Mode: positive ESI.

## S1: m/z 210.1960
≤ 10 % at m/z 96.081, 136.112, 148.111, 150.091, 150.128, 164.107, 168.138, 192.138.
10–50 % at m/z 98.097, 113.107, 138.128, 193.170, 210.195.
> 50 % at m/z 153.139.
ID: Peaks explained: 153.139 C9H17N2+, 138.128 C9H16N+, 98.097 C6H12N+. Ion C12H24N3+, likely [M+H]+ of C12H23N3; structure open. Confidence 0.85. Observed at 4425 s.

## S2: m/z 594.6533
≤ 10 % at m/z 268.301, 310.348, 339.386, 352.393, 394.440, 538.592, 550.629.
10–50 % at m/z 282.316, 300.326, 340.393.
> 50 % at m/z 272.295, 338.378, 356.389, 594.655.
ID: Fragments: 356.389 C23H50NO+, 272.295 C17H38NO+. Composition C40H84NO+; not identified further. Likely class: Organonitrogen compounds. Confidence 0.97. Observed at 4402 s.

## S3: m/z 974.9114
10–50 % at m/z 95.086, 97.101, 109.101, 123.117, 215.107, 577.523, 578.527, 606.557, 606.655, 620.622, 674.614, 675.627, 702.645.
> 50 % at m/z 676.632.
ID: Peaks explained: 702.645 C45H84NO4+, 675.627 C44H83O4+, 606.655 C41H84NO+, 577.523 C37H69O4+, 109.101 C8H13+, 95.086 C7H11+. Composition C62H120NO6+; not identified further. Likely class: Glycerolipids. Confidence 0.98. Observed at 4416 s.

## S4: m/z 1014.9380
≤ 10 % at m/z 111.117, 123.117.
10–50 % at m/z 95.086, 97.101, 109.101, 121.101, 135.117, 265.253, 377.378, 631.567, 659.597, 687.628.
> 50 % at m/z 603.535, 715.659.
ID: Level 3: TG 62:3 | C65H120O6 | [M+NH4]+. Observed at 4423 s.

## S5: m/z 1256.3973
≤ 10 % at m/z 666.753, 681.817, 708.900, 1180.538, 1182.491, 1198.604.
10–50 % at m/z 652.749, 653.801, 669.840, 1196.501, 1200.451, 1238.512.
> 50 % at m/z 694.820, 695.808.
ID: Unknown. Observed at 4419 s.

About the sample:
Species: Homo sapiens
Mass spectrometer: LTQ Orbitrap Velos
Sample metadata: method: lipidomics LC-MS/MS positive mode, HSS T3 column, LTQ Orbitrap Velos; material: primary human airway epithelial cells; time: 48 h; treatment: icMERS-CoV infection
Project: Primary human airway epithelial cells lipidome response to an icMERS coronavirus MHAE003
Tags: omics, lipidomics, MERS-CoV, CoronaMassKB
